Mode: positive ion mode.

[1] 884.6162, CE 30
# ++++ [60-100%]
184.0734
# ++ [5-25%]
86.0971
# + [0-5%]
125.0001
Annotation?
Level 3: PC 44:9 | C52H86NO8P | [M+H]+. RT = 17.7 min.
Peak formulas, by exact mass: 86.0971 = C5H12N+; 184.0734 = C5H15NO4P+

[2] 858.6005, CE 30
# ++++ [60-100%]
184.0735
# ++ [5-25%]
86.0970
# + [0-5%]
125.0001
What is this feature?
C50H85NO8P+; most likely C50H84NO8P as [M+H]+. No structure assigned. Likely class: Glycerophospholipids. Estimated probability 0.99. RT = 17.8 min.
Peak formulas, by exact mass: 86.0970 = C5H12N+; 184.0735 = C5H15NO4P+

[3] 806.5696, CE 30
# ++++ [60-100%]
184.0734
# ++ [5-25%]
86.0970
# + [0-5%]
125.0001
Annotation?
[M+H]+ of PC 38:6, C46H80NO8P (rule-based lipid annotation). RT = 17.8 min.
Peak formulas, by exact mass: 86.0970 = C5H12N+; 184.0734 = C5H15NO4P+

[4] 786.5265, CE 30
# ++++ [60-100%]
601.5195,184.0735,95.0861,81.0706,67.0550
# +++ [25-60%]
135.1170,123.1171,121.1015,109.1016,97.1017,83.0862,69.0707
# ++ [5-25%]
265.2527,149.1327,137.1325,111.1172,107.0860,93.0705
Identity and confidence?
C42H77NO10P+; most likely C42H76NO10P as [M+H]+. No structure assigned. Estimated probability 0.97. RT = 17.9 min.
Peak formulas, by exact mass: 67.0550 = C5H7+; 69.0707 = C5H9+; 81.0706 = C6H9+; 83.0862 = C6H11+; 93.0705 = C7H9+; 95.0861 = C7H11+; 97.1017 = C7H13+; 107.0860 = C8H11+; 109.1016 = C8H13+; 111.1172 = C8H15+; 121.1015 = C9H13+; 123.1171 = C9H15+; 135.1170 = C10H15+; 137.1325 = C10H17+; 149.1327 = C11H17+; 184.0735 = C5H15NO4P+; 265.2527 = C18H33O+; 601.5195 = C39H69O4+ (C3H8NO6P lost)

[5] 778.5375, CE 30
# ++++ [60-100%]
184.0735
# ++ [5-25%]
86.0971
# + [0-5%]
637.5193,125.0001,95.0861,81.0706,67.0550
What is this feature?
C44H77NO8P+; most likely C44H76NO8P as [M+H]+. No structure assigned. Estimated probability 0.95. RT = 17.9 min.
Peak formulas, by exact mass: 86.0971 = C5H12N+; 184.0735 = C5H15NO4P+

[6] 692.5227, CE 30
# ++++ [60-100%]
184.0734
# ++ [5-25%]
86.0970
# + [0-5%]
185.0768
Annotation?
phosphatidylcholine; PC 29:0; C37H74NO8P; [M+H]+. Sum composition; the individual chains are not resolved. RT = 17.6 min.
Peak formulas, by exact mass: 86.0970 = C5H12N+; 184.0734 = C5H15NO4P+

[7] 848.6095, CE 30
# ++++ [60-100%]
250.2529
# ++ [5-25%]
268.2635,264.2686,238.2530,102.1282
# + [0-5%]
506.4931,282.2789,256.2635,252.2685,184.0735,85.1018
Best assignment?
C45H86NO13+; most likely C45H85NO13 as [M+H]+. No structure assigned. Likely class: Sphingolipids. Estimated probability 0.98. RT = 17.7 min.
Peak formulas, by exact mass: 102.1282 = C6H16N+; 238.2530 = C16H32N+; 250.2529 = C17H32N+; 264.2686 = C18H34N+; 268.2635 = C17H34NO+; 506.4931 = C33H64NO2+

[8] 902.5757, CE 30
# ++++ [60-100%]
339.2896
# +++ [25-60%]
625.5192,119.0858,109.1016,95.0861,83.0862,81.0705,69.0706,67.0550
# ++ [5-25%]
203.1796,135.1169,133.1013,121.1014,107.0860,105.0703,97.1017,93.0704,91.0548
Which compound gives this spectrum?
phosphatidylinositol; PI 38:5; C47H81O13P; [M+NH4]+. Sum composition; the individual chains are not resolved. RT = 17.8 min.
Peak formulas, by exact mass: 67.0550 = C5H7+; 69.0706 = C5H9+; 81.0705 = C6H9+; 83.0862 = C6H11+; 91.0548 = C7H7+; 93.0704 = C7H9+; 95.0861 = C7H11+; 97.1017 = C7H13+; 105.0703 = C8H9+; 107.0860 = C8H11+; 109.1016 = C8H13+; 119.0858 = C9H11+; 121.1014 = C9H13+; 133.1013 = C10H13+; 135.1169 = C10H15+; 203.1796 = C15H23+; 339.2896 = C21H39O3+

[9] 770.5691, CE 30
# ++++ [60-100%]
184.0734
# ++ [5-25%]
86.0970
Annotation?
C43H81NO8P+; most likely C43H80NO8P as [M+H]+. No structure assigned. Estimated probability 0.98. RT = 17.8 min.
Peak formulas, by exact mass: 86.0970 = C5H12N+; 184.0734 = C5H15NO4P+

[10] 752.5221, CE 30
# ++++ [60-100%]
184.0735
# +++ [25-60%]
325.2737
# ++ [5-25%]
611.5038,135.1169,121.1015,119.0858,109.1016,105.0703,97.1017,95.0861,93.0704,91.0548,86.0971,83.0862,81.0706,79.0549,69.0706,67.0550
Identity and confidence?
Composition C42H75NO8P+; not identified further. Likely class: Glycerophospholipids. Estimated probability 0.98. RT = 17.9 min.
Peak formulas, by exact mass: 67.0550 = C5H7+; 69.0706 = C5H9+; 79.0549 = C6H7+; 81.0706 = C6H9+; 83.0862 = C6H11+; 86.0971 = C5H12N+; 91.0548 = C7H7+; 93.0704 = C7H9+; 95.0861 = C7H11+; 97.1017 = C7H13+; 105.0703 = C8H9+; 109.1016 = C8H13+; 119.0858 = C9H11+; 121.1015 = C9H13+; 135.1169 = C10H15+; 184.0735 = C5H15NO4P+; 325.2737 = C20H37O3+; 611.5038 = C40H67O4+ (C2H8NO4P lost)

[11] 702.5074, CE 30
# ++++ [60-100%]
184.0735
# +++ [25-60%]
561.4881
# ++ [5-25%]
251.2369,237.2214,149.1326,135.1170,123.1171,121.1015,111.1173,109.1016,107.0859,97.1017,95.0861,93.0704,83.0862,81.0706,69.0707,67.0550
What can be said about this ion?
Composition C38H73NO8P+; not identified further. Likely class: Glycerophospholipids. Estimated probability 1.00. RT = 17.9 min.
Peak formulas, by exact mass: 67.0550 = C5H7+; 69.0707 = C5H9+; 81.0706 = C6H9+; 83.0862 = C6H11+; 93.0704 = C7H9+; 95.0861 = C7H11+; 97.1017 = C7H13+; 107.0859 = C8H11+; 109.1016 = C8H13+; 111.1173 = C8H15+; 121.1015 = C9H13+; 123.1171 = C9H15+; 135.1170 = C10H15+; 149.1326 = C11H17+; 184.0735 = C5H15NO4P+; 237.2214 = C16H29O+; 251.2369 = C17H31O+; 561.4881 = C36H65O4+ (C2H8NO4P lost)

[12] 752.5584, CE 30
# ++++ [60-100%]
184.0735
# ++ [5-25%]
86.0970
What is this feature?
Composition C43H79NO7P+; not identified further. Likely class: Glycerophospholipids. Estimated probability 0.99. RT = 17.8 min.
Peak formulas, by exact mass: 86.0970 = C5H12N+; 184.0735 = C5H15NO4P+

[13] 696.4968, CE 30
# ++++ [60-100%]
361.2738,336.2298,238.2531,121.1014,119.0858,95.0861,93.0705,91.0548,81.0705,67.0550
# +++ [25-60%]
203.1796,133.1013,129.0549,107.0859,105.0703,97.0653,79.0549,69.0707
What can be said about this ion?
Composition C39H71NO7P+; not identified further. Likely class: Glycerophospholipids. Estimated probability 0.95. RT = 17.8 min.
Peak formulas, by exact mass: 67.0550 = C5H7+; 69.0707 = C5H9+; 79.0549 = C6H7+; 81.0705 = C6H9+; 91.0548 = C7H7+; 93.0705 = C7H9+; 95.0861 = C7H11+; 97.0653 = C6H9O+; 105.0703 = C8H9+; 107.0859 = C8H11+; 119.0858 = C9H11+; 121.1014 = C9H13+; 129.0549 = C6H9O3+; 133.1013 = C10H13+; 203.1796 = C15H23+; 238.2531 = C16H32N+; 336.2298 = C16H35NO4P+; 361.2738 = C23H37O3+

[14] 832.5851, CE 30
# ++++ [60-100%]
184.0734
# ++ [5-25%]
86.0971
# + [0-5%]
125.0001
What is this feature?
C48H83NO8P+; most likely C48H82NO8P as [M+H]+. No structure assigned. Likely class: Glycerophospholipids. Estimated probability 1.00. RT = 17.9 min.
Peak formulas, by exact mass: 86.0971 = C5H12N+; 184.0734 = C5H15NO4P+

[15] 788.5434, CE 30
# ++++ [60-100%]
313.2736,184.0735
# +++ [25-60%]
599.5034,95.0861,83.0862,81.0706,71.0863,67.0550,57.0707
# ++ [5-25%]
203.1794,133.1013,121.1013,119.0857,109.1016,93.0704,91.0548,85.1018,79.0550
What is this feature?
Composition C42H79NO10P+; not identified further. Estimated probability 0.96. RT = 17.8 min.
Peak formulas, by exact mass: 57.0707 = C4H9+; 67.0550 = C5H7+; 71.0863 = C5H11+; 79.0550 = C6H7+; 81.0706 = C6H9+; 83.0862 = C6H11+; 85.1018 = C6H13+; 91.0548 = C7H7+; 93.0704 = C7H9+; 95.0861 = C7H11+; 109.1016 = C8H13+; 119.0857 = C9H11+; 121.1013 = C9H13+; 133.1013 = C10H13+; 184.0735 = C5H15NO4P+; 203.1794 = C15H23+; 313.2736 = C19H37O3+; 599.5034 = C39H67O4+ (C3H12NO6P lost)

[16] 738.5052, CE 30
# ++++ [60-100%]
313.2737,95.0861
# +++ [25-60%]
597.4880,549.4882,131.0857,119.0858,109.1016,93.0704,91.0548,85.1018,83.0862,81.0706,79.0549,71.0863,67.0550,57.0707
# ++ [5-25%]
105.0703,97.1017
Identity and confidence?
Composition C41H73NO8P+; not identified further. Likely class: Glycerophospholipids. Estimated probability 1.00. RT = 17.7 min.
Peak formulas, by exact mass: 57.0707 = C4H9+; 67.0550 = C5H7+; 71.0863 = C5H11+; 79.0549 = C6H7+; 81.0706 = C6H9+; 83.0862 = C6H11+; 85.1018 = C6H13+; 91.0548 = C7H7+; 93.0704 = C7H9+; 95.0861 = C7H11+; 97.1017 = C7H13+; 105.0703 = C8H9+; 109.1016 = C8H13+; 119.0858 = C9H11+; 131.0857 = C10H11+; 313.2737 = C19H37O3+; 549.4882 = C35H65O4+ (C6H8NO4P lost); 597.4880 = C39H65O4+ (C2H8NO4P lost)

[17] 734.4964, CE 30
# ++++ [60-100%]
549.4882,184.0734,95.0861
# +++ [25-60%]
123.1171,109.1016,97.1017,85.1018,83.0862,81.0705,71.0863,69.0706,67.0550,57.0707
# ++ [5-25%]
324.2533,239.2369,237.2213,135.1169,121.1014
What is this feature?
Lipid: PS 32:1 (C38H72NO10P, [M+H]+). RT = 17.7 min.
Peak formulas, by exact mass: 57.0707 = C4H9+; 67.0550 = C5H7+; 69.0706 = C5H9+; 71.0863 = C5H11+; 81.0705 = C6H9+; 83.0862 = C6H11+; 85.1018 = C6H13+; 95.0861 = C7H11+; 97.1017 = C7H13+; 109.1016 = C8H13+; 121.1014 = C9H13+; 123.1171 = C9H15+; 135.1169 = C10H15+; 237.2213 = C16H29O+; 239.2369 = C16H31O+; 324.2533 = C19H34NO3+; 549.4882 = C35H65O4+ (C3H8NO6P lost)

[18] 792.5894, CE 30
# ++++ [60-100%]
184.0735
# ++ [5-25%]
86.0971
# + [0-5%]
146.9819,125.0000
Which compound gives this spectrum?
Lipid PC O-38:6 (C46H82NO7P, [M+H]+); chains and positions are not fixed. Estimated probability 0.94. RT = 17.9 min.
Peak formulas, by exact mass: 86.0971 = C5H12N+; 184.0735 = C5H15NO4P+

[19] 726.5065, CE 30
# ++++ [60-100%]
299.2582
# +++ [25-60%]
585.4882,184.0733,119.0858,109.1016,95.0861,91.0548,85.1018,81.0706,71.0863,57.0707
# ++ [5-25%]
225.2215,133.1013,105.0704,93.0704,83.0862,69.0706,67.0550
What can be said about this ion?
Composition C40H73NO8P+; not identified further. Likely class: Glycerophospholipids. Estimated probability 1.00. RT = 17.9 min.
Peak formulas, by exact mass: 57.0707 = C4H9+; 67.0550 = C5H7+; 69.0706 = C5H9+; 71.0863 = C5H11+; 81.0706 = C6H9+; 83.0862 = C6H11+; 85.1018 = C6H13+; 91.0548 = C7H7+; 93.0704 = C7H9+; 95.0861 = C7H11+; 105.0704 = C8H9+; 109.1016 = C8H13+; 119.0858 = C9H11+; 133.1013 = C10H13+; 184.0733 = C5H15NO4P+; 225.2215 = C15H29O+; 299.2582 = C18H35O3+; 585.4882 = C38H65O4+ (C2H8NO4P lost)

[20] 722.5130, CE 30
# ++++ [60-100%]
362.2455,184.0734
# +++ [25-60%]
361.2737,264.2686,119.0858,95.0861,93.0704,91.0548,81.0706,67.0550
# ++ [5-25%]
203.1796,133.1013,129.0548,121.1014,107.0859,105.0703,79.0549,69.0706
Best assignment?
Composition C41H73NO7P+; not identified further. Likely class: Glycerophospholipids. Estimated probability 0.99. RT = 17.7 min.
Peak formulas, by exact mass: 67.0550 = C5H7+; 69.0706 = C5H9+; 79.0549 = C6H7+; 81.0706 = C6H9+; 91.0548 = C7H7+; 93.0704 = C7H9+; 95.0861 = C7H11+; 105.0703 = C8H9+; 107.0859 = C8H11+; 119.0858 = C9H11+; 121.1014 = C9H13+; 129.0548 = C6H9O3+; 133.1013 = C10H13+; 184.0734 = C5H15NO4P+; 203.1796 = C15H23+; 264.2686 = C18H34N+; 361.2737 = C23H37O3+; 362.2455 = C18H37NO4P+

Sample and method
Sample origin: Homo sapiens
Instrument: Thermo Q Exactive Orbitrap
Preparation in this study: Cells scraped, lipids extracted with methanol/MTBE/water, upper phase dried; reversed-phase C18 LC on Thermo Q Exactive Orbitrap with positive/negative polarity switching.
Study design: Untargeted lipidomics of MiaPaCa-2 pancreatic cancer cells compared between control and cystine limitation stress adapted (CLSA) cells. The study asks how chronic cystine limitation reprograms lipid metabolism.
Strain: MiaPaCa-2
Material: pancreatic cancer cells
Extract: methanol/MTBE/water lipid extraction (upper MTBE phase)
Sample metadata: chromatography: Reversed phase; Cadenza CD-C18 HPLC column (3.0 μm) 2.0 mm i.d. x 150 mm length (Imtakt, CD025)
Study: The effects of cystine limitation stress adaptation (CLSA) to lipidomics changes in pancreatic cancer cells
